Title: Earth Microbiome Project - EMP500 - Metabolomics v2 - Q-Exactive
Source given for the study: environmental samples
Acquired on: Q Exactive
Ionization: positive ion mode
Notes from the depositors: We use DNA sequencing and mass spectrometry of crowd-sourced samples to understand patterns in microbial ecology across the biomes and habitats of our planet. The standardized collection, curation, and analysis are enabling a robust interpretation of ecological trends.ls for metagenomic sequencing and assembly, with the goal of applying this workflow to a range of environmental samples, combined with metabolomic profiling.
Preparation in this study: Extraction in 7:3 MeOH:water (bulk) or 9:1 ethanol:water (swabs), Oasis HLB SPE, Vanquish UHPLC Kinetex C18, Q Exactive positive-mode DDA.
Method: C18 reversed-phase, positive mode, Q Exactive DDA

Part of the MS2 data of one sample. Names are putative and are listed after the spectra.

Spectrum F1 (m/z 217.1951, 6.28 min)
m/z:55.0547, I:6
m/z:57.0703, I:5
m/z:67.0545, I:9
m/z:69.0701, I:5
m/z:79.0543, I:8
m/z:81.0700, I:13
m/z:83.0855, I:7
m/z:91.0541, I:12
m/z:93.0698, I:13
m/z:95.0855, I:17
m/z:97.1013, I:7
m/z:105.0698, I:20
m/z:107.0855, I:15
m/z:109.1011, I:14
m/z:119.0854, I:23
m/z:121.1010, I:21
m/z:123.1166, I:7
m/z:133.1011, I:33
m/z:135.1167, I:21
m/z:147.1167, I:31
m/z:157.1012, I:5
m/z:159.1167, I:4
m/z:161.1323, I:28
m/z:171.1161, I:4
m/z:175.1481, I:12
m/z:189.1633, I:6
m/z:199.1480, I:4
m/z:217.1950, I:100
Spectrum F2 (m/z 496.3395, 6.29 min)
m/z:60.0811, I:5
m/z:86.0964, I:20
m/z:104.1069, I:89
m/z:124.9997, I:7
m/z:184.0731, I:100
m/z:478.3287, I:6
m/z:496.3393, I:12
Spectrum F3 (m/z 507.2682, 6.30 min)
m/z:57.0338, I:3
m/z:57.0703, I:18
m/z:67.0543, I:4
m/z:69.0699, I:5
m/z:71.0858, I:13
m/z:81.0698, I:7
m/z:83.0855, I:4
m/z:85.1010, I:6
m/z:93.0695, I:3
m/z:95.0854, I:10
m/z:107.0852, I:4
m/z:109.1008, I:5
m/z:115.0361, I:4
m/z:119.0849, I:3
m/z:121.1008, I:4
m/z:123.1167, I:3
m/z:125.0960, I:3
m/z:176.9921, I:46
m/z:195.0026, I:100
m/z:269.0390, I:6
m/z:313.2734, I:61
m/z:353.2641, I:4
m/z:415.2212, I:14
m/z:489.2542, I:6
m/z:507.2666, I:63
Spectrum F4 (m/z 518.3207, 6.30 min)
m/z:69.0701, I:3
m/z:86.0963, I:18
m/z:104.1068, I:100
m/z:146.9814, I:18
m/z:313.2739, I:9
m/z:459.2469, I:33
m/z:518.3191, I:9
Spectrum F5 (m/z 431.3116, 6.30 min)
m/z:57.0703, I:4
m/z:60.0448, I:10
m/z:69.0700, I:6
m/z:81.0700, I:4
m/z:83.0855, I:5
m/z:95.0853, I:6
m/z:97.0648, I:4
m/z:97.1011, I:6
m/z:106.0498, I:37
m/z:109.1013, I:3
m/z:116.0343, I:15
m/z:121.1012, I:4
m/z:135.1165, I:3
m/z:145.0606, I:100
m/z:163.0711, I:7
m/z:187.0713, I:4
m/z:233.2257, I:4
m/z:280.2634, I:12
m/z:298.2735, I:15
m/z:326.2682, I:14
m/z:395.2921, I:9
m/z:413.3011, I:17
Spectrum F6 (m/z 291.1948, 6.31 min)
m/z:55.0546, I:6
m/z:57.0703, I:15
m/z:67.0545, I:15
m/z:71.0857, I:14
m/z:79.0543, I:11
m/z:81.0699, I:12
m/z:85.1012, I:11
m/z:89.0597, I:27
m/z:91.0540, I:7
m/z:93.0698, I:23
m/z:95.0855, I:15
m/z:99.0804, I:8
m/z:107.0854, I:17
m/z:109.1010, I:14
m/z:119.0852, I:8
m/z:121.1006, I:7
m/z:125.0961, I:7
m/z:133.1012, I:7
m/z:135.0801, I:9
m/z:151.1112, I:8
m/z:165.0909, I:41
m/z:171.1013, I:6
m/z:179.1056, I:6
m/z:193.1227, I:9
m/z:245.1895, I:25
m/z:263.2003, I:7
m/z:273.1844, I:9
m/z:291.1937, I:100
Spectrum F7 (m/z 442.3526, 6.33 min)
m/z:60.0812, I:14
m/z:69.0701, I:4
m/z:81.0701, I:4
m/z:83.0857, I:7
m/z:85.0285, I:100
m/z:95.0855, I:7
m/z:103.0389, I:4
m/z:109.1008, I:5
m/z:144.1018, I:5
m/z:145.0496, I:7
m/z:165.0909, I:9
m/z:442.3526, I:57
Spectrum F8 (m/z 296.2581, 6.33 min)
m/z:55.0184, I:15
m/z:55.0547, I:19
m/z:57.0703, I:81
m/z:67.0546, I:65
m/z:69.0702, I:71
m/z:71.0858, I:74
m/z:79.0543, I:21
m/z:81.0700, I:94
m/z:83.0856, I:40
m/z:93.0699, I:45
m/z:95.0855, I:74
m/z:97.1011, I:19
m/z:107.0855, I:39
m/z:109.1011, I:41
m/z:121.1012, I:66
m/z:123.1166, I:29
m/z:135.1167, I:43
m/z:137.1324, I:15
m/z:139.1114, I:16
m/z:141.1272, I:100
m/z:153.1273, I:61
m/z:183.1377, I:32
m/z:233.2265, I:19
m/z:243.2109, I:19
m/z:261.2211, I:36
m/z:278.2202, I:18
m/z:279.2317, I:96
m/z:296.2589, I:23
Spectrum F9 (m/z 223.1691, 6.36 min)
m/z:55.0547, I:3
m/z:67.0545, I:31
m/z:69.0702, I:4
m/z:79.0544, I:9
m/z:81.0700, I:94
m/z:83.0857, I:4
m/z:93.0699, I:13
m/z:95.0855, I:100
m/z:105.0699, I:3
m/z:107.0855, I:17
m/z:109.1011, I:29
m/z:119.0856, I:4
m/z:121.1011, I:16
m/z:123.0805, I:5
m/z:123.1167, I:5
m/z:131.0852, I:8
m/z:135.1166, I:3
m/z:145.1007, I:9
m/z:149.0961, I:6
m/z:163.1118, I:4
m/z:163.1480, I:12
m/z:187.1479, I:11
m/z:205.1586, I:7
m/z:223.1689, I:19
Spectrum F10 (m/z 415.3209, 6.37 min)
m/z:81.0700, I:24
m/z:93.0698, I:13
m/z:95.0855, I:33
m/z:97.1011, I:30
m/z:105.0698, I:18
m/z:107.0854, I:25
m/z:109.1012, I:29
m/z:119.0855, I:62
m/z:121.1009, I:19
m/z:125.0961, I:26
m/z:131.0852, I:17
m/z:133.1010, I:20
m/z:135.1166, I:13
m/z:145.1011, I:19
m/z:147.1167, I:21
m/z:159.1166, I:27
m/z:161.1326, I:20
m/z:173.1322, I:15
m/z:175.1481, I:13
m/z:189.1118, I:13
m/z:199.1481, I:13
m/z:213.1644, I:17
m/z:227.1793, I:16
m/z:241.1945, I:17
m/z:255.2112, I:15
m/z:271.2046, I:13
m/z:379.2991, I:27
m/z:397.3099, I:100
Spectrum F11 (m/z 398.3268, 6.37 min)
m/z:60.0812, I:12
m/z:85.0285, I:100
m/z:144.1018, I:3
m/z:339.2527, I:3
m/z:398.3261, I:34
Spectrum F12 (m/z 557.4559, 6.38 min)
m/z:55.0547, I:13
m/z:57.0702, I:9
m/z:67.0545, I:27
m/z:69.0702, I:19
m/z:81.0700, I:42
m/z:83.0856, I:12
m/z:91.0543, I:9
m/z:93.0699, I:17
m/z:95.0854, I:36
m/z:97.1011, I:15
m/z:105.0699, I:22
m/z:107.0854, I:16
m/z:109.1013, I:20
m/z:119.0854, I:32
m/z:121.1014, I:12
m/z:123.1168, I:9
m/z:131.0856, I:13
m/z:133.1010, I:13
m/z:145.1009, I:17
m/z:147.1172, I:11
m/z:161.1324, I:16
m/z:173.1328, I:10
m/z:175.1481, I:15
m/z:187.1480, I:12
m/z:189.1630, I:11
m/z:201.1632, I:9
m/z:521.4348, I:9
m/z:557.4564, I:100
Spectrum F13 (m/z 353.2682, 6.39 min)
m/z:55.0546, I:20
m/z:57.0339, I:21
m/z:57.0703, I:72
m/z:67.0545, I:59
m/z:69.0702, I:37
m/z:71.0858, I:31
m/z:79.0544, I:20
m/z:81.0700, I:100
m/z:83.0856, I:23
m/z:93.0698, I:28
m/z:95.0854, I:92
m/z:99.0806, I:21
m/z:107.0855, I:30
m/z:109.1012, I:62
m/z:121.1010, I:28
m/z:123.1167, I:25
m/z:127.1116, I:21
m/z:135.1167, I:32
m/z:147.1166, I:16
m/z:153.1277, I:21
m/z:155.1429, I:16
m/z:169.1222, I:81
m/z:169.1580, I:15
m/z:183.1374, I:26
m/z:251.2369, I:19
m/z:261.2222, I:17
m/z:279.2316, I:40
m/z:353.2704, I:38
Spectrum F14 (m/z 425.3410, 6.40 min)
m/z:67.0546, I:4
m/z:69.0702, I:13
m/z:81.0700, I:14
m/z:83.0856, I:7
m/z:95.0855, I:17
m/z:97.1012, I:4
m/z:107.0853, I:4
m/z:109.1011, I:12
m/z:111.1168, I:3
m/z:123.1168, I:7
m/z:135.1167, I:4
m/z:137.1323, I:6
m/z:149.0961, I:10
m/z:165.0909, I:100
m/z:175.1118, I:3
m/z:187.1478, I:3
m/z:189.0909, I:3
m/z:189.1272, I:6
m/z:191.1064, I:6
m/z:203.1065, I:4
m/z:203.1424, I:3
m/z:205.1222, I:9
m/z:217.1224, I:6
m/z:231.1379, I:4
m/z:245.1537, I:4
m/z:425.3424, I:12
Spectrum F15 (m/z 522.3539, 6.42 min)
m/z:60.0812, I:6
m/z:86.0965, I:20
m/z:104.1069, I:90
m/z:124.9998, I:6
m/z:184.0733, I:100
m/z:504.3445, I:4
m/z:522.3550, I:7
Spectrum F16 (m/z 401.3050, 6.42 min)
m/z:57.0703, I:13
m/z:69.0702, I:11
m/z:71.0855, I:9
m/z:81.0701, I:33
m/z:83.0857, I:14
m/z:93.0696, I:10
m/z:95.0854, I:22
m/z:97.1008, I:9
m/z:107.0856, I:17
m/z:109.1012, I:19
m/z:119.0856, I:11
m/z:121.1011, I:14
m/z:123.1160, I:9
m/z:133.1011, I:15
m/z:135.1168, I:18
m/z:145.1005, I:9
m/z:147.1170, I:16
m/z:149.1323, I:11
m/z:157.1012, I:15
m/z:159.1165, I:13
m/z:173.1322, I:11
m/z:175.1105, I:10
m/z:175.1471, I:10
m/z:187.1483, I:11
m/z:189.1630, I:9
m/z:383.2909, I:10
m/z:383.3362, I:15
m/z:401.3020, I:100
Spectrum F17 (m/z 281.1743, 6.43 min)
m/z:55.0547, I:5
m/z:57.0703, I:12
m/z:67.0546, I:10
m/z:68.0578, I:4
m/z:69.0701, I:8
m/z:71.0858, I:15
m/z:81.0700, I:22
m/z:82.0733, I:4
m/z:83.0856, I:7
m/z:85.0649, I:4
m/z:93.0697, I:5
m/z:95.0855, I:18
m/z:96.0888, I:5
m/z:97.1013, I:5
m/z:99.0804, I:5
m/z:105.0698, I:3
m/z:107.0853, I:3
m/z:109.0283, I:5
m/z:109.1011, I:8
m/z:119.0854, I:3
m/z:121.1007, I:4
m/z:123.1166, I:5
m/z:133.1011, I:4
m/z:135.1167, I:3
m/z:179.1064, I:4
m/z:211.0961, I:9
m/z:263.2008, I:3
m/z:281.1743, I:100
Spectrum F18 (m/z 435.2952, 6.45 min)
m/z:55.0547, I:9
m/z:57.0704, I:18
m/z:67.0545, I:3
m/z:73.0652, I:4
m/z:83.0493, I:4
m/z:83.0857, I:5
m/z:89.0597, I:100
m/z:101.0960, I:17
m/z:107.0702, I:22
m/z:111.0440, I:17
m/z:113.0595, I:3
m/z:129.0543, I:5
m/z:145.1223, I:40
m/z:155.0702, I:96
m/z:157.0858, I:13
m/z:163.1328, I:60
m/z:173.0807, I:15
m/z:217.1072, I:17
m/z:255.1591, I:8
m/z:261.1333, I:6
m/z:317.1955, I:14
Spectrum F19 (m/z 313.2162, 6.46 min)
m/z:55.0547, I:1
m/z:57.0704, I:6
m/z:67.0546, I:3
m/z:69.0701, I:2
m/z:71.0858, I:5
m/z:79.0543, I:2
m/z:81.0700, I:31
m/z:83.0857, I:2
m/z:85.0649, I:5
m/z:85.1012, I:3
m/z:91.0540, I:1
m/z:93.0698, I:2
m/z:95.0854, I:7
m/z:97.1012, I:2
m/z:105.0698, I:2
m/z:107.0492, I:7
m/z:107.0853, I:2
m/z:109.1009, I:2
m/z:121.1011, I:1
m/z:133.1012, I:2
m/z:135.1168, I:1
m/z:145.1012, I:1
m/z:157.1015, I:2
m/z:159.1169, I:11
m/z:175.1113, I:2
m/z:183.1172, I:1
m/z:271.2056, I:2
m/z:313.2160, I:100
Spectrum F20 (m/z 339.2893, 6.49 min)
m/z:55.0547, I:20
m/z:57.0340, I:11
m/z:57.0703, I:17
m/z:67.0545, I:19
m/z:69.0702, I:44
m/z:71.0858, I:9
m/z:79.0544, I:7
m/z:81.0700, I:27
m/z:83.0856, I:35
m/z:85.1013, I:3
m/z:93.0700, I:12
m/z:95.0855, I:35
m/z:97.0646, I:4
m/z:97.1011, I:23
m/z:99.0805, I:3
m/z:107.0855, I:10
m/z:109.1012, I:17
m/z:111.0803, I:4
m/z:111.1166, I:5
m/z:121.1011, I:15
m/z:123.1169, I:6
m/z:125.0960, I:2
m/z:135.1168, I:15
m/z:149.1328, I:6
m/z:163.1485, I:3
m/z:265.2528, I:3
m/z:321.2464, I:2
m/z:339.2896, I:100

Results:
F1 (217.1951): Ion formula C16H25+; adduct and structure open.
Fragment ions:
- 55.0547: C4H7+
- 57.0703: C4H9+
- 67.0545: C5H7+
- 69.0701: C5H9+
- 79.0543: C6H7+
- 81.0700: C6H9+
- 83.0855: C6H11+
- 91.0541: C7H7+
- 93.0698: C7H9+
- 95.0855: C7H11+
- 97.1013: C7H13+
- 105.0698: C8H9+
- 107.0855: C8H11+
- 109.1011: C8H13+
- 119.0854: C9H11+
- 121.1010: C9H13+
- 123.1166: C9H15+
- 133.1011: C10H13+
- 135.1167: C10H15+
- 147.1167: C11H15+
- 159.1167: C12H15+
- 161.1323: C12H17+
- 175.1481: C13H19+
- 189.1633: C14H21+
- 217.1950: C16H25+ (precursor)
F2 (496.3395): lysophosphatidylcholine; LPC 16:0; C24H50NO7P; [M+H]+.
Fragment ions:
- 60.0811: C3H10N+
- 86.0964: C5H12N+
- 104.1069: C5H14NO+
- 124.9997: C2H6O4P+
- 184.0731: C5H15NO4P+
- 478.3287: C24H49NO6P+
- 496.3393: C24H51NO7P+ (precursor)
F3 (507.2682): Lipid LPG 16:0 (C22H45O9P, [M+Na]+); chains and positions are not fixed.
Fragment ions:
- 57.0703: C4H9+
- 69.0699: C5H9+
- 71.0858: C5H11+
- 81.0698: C6H9+
- 83.0855: C6H11+
- 85.1010: C6H13+
- 95.0854: C7H11+
- 109.1008: C8H13+
- 176.9921: C3H7NaO5P+
- 195.0026: C3H9NaO6P+
- 313.2734: C19H37O3+
- 415.2212: C19H37NaO6P+
- 507.2666: C22H45NaO9P+ (precursor)
F4 (518.3207): [M+Na]+ of LPC 16:0, C24H50NO7P; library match, given at the level the spectrum supports. (lysophosphatidylcholine).
Fragment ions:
- 86.0963: C5H12N+
- 104.1068: C5H14NO+
- 146.9814: C2H5NaO4P+
- 313.2739: C19H37O3+
- 459.2469: C21H41NaO7P+
- 518.3191: C24H50NNaO7P+ (precursor)
F5 (431.3116): Likely formula C22H42N2O6 ([M+H]+, ion C22H43N2O6+). Likely class: Carboxylic acids and derivatives.
Fragment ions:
- 60.0448: C2H6NO+
- 69.0700: C5H9+
- 81.0700: C6H9+
- 83.0855: C6H11+
- 95.0853: C7H11+
- 97.1011: C7H13+
- 106.0498: C3H8NO3+
- 116.0343: C4H6NO3+
- 121.1012: C9H13+
- 145.0606: C5H9N2O3+
- 163.0711: C5H11N2O4+
- 187.0713: C7H11N2O4+
- 233.2257: C17H29+
- 280.2634: C18H34NO+
- 298.2735: C18H36NO2+
- 326.2682: C19H36NO3+
- 413.3011: C22H41N2O5+
Structure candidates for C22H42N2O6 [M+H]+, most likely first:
- N-3-hydroxy-13-methyl-hexadecanoyl glycyl-serine, CC(C)CCCCCCCCCCCC(O)CC(=O)NCC(=O)NC(CO)C(=O)O, p=30%
- CCCCCCCCCCCCCCC(O)CC(=O)NCC(=O)NC(CO)C(=O)O (in silico), p=3%
- CCCC(C)CCCCCCCCCC(O)CC(=O)NCC(=O)NC(CO)C(=O)O, p=3%
- something else, p=64%
F6 (291.1948): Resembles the [M+H]+ spectrum of FA 18:4 (m/z 277.2162); the precursor differs by +O -H2. Ion C18H27O3+, neutral C18H26O3. The scaffold is a hypothesis.
Fragment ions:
- 55.0546: C4H7+
- 57.0703: C4H9+
- 67.0545: C5H7+
- 71.0857: C5H11+
- 79.0543: C6H7+
- 81.0699: C6H9+
- 85.1012: C6H13+
- 91.0540: C7H7+
- 93.0698: C7H9+
- 95.0855: C7H11+
- 99.0804: C6H11O+
- 107.0854: C8H11+
- 109.1010: C8H13+
- 119.0852: C9H11+
- 121.1006: C9H13+
- 133.1012: C10H13+
- 135.0801: C9H11O+
- 151.1112: C10H15O+
- 165.0909: C10H13O2+
- 179.1056: C11H15O2+
- 193.1227: C12H17O2+
- 273.1844: C18H25O2+
- 291.1937: C18H27O3+ (precursor)
F7 (442.3526): Fragments are those of a acylcarnitine. Mass fits CAR 18:1;O, C25H47NO5, as [M+H]+.
Fragment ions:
- 60.0812: C3H10N+
- 69.0701: C5H9+
- 81.0701: C6H9+
- 83.0857: C6H11+
- 85.0285: C4H5O2+
- 95.0855: C7H11+
- 109.1008: C8H13+
- 144.1018: C7H14NO2+
- 145.0496: C6H9O4+
- 165.0909: C10H13O2+
- 442.3526: C25H48NO5+ (precursor)
F8 (296.2581): Ion formula C18H34NO2+; adduct and structure open.
Fragment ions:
- 55.0184: C3H3O+
- 55.0547: C4H7+
- 57.0703: C4H9+
- 67.0546: C5H7+
- 69.0702: C5H9+
- 71.0858: C5H11+
- 79.0543: C6H7+
- 81.0700: C6H9+
- 83.0856: C6H11+
- 93.0699: C7H9+
- 95.0855: C7H11+
- 97.1011: C7H13+
- 107.0855: C8H11+
- 109.1011: C8H13+
- 121.1012: C9H13+
- 123.1166: C9H15+
- 135.1167: C10H15+
- 137.1324: C10H17+
- 139.1114: C9H15O+
- 141.1272: C9H17O+
- 153.1273: C10H17O+
- 183.1377: C11H19O2+
- 233.2265: C17H29+
- 243.2109: C18H27+
- 261.2211: C18H29O+
- 279.2317: C18H31O2+
- 296.2589: C18H34NO2+ (precursor)
F9 (223.1691): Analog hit: FA 18:3 | [M+H]+ | delta -56.0626 | -C4H8. So [M+H]+ of C14H22O2. Likely change: C4H8 fewer (shorter chain). The scaffold is a hypothesis.
Fragment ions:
- 55.0547: C4H7+
- 67.0545: C5H7+
- 69.0702: C5H9+
- 79.0544: C6H7+
- 81.0700: C6H9+
- 83.0857: C6H11+
- 93.0699: C7H9+
- 95.0855: C7H11+
- 105.0699: C8H9+
- 107.0855: C8H11+
- 109.1011: C8H13+
- 119.0856: C9H11+
- 121.1011: C9H13+
- 123.0805: C8H11O+
- 123.1167: C9H15+
- 135.1166: C10H15+
- 145.1007: C11H13+
- 149.0961: C10H13O+
- 163.1118: C11H15O+
- 163.1480: C12H19+
- 187.1479: C14H19+
- 205.1586: C14H21O+
- 223.1689: C14H23O2+ (precursor)
F10 (415.3209): Ion formula C27H43O3+; adduct and structure open. Likely class: Steroids and steroid derivatives.
Fragment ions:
- 81.0700: C6H9+
- 93.0698: C7H9+
- 95.0855: C7H11+
- 97.1011: C7H13+
- 105.0698: C8H9+
- 107.0854: C8H11+
- 109.1012: C8H13+
- 119.0855: C9H11+
- 121.1009: C9H13+
- 125.0961: C8H13O+
- 131.0852: C10H11+
- 133.1010: C10H13+
- 135.1166: C10H15+
- 145.1011: C11H13+
- 147.1167: C11H15+
- 159.1166: C12H15+
- 161.1326: C12H17+
- 173.1322: C13H17+
- 175.1481: C13H19+
- 199.1481: C15H19+
- 213.1644: C16H21+
- 227.1793: C17H23+
- 241.1945: C18H25+
- 255.2112: C19H27+
- 271.2046: C19H27O+
- 379.2991: C27H39O+
- 397.3099: C27H41O2+
F11 (398.3268): Ion formula C23H44NO4+; adduct and structure open. Likely class: Fatty Acyls.
Fragment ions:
- 60.0812: C3H10N+
- 85.0285: C4H5O2+
- 398.3261: C23H44NO4+ (precursor)
F12 (557.4559): Ion formula C36H61O4+; adduct and structure open. Likely class: Fatty Acyls.
Fragment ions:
- 55.0547: C4H7+
- 57.0702: C4H9+
- 67.0545: C5H7+
- 69.0702: C5H9+
- 81.0700: C6H9+
- 83.0856: C6H11+
- 91.0543: C7H7+
- 93.0699: C7H9+
- 95.0854: C7H11+
- 97.1011: C7H13+
- 105.0699: C8H9+
- 107.0854: C8H11+
- 109.1013: C8H13+
- 119.0854: C9H11+
- 121.1014: C9H13+
- 123.1168: C9H15+
- 131.0856: C10H11+
- 133.1010: C10H13+
- 145.1009: C11H13+
- 147.1172: C11H15+
- 161.1324: C12H17+
- 173.1328: C13H17+
- 175.1481: C13H19+
- 187.1480: C14H19+
- 189.1630: C14H21+
- 201.1632: C15H21+
- 521.4348: C36H57O2+
- 557.4564: C36H61O4+ (precursor)
F13 (353.2682): Ion formula C21H37O4+; adduct and structure open.
Fragment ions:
- 55.0546: C4H7+
- 57.0339: C3H5O+
- 57.0703: C4H9+
- 67.0545: C5H7+
- 69.0702: C5H9+
- 71.0858: C5H11+
- 79.0544: C6H7+
- 81.0700: C6H9+
- 83.0856: C6H11+
- 93.0698: C7H9+
- 95.0854: C7H11+
- 99.0806: C6H11O+
- 107.0855: C8H11+
- 109.1012: C8H13+
- 121.1010: C9H13+
- 123.1167: C9H15+
- 127.1116: C8H15O+
- 135.1167: C10H15+
- 147.1166: C11H15+
- 153.1277: C10H17O+
- 155.1429: C10H19O+
- 169.1222: C10H17O2+
- 169.1580: C11H21O+
- 183.1374: C11H19O2+
- 251.2369: C17H31O+
- 279.2316: C18H31O2+
- 353.2704: C21H37O4+ (precursor)
F14 (425.3410): Likely formula C29H44O2 ([M+H]+, ion C29H45O2+). Likely class: Prenol lipids.
Fragment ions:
- 67.0546: C5H7+
- 69.0702: C5H9+
- 81.0700: C6H9+
- 83.0856: C6H11+
- 95.0855: C7H11+
- 97.1012: C7H13+
- 109.1011: C8H13+
- 123.1168: C9H15+
- 137.1323: C10H17+
- 149.0961: C10H13O+
- 165.0909: C10H13O2+
- 189.1272: C13H17O+
- 191.1064: C12H15O2+
- 203.1065: C13H15O2+
- 205.1222: C13H17O2+
- 217.1224: C14H17O2+
- 245.1537: C16H21O2+
- 425.3424: C29H45O2+ (precursor)
Structure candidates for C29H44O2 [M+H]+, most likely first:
- alpha-Tocotrienol, CC(C)=CCCC(C)=CCCC(C)=CCCC1(C)CCc2c(C)c(O)c(C)c(C)c2O1, p=51%
- C=CC(=C(C)CCC=C(C)CCCC(C)C)C1(C)CCc2c(C)c(O)c(C)c(C)c2O1, p=3%
- something else, p=46%
F15 (522.3539): LPC 18:1, C26H52NO7P, [M+H]+; lysophosphatidylcholine by its class-specific fragments.
Fragment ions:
- 60.0812: C3H10N+
- 86.0965: C5H12N+
- 104.1069: C5H14NO+
- 124.9998: C2H6O4P+
- 184.0733: C5H15NO4P+
- 522.3550: C26H53NO7P+ (precursor)
F16 (401.3050): Not annotated.
F17 (281.1743): Likely formula C16H24O4 ([M+H]+, ion C16H25O4+).
Fragment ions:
- 55.0547: C4H7+
- 57.0703: C4H9+
- 67.0546: C5H7+
- 69.0701: C5H9+
- 71.0858: C5H11+
- 81.0700: C6H9+
- 83.0856: C6H11+
- 85.0649: C5H9O+
- 93.0697: C7H9+
- 95.0855: C7H11+
- 97.1013: C7H13+
- 99.0804: C6H11O+
- 105.0698: C8H9+
- 107.0853: C8H11+
- 109.0283: C6H5O2+
- 109.1011: C8H13+
- 119.0854: C9H11+
- 121.1007: C9H13+
- 123.1166: C9H15+
- 133.1011: C10H13+
- 135.1167: C10H15+
- 179.1064: C11H15O2+
- 211.0961: C11H15O4+
- 281.1743: C16H25O4+ (precursor)
F18 (435.2952): [M+H]+ of Bis[2-(2-butoxyethoxy)ethyl] hexandioate (C22H42O8); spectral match. CCCCOCCOCCOC(=O)CCCCC(=O)OCCOCCOCCCC.
Fragment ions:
- 55.0547: C4H7+
- 57.0704: C4H9+
- 67.0545: C5H7+
- 73.0652: C4H9O+
- 83.0493: C5H7O+
- 83.0857: C6H11+
- 89.0597: C4H9O2+
- 101.0960: C6H13O+
- 107.0702: C4H11O3+
- 111.0440: C6H7O2+
- 113.0595: C6H9O2+
- 129.0543: C6H9O3+
- 145.1223: C8H17O2+
- 155.0702: C8H11O3+
- 157.0858: C8H13O3+
- 163.1328: C8H19O3+
- 173.0807: C8H13O4+
- 217.1072: C10H17O5+
- 261.1333: C12H21O6+
- 317.1955: C16H29O6+
F19 (313.2162): Ion formula C21H29O2+; adduct and structure open.
Fragment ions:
- 55.0547: C4H7+
- 57.0704: C4H9+
- 67.0546: C5H7+
- 69.0701: C5H9+
- 71.0858: C5H11+
- 79.0543: C6H7+
- 81.0700: C6H9+
- 83.0857: C6H11+
- 85.0649: C5H9O+
- 85.1012: C6H13+
- 91.0540: C7H7+
- 93.0698: C7H9+
- 95.0854: C7H11+
- 97.1012: C7H13+
- 105.0698: C8H9+
- 107.0492: C7H7O+
- 107.0853: C8H11+
- 109.1009: C8H13+
- 121.1011: C9H13+
- 133.1012: C10H13+
- 135.1168: C10H15+
- 145.1012: C11H13+
- 157.1015: C12H13+
- 159.1169: C12H15+
- 175.1113: C12H15O+
- 183.1172: C14H15+
- 271.2056: C19H27O+
- 313.2160: C21H29O2+ (precursor)
F20 (339.2893): Likely formula C21H40O4 ([M+H-H2O]+, ion C21H39O3+). Likely class: Glycerolipids.
Fragment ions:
- 55.0547: C4H7+
- 57.0340: C3H5O+
- 57.0703: C4H9+
- 67.0545: C5H7+
- 69.0702: C5H9+
- 71.0858: C5H11+
- 79.0544: C6H7+
- 81.0700: C6H9+
- 83.0856: C6H11+
- 85.1013: C6H13+
- 93.0700: C7H9+
- 95.0855: C7H11+
- 97.0646: C6H9O+
- 97.1011: C7H13+
- 99.0805: C6H11O+
- 107.0855: C8H11+
- 109.1012: C8H13+
- 111.0803: C7H11O+
- 111.1166: C8H15+
- 121.1011: C9H13+
- 123.1169: C9H15+
- 125.0960: C8H13O+
- 135.1168: C10H15+
- 149.1328: C11H17+
- 163.1485: C12H19+
- 265.2528: C18H33O+
- 339.2896: C21H39O3+ (precursor)
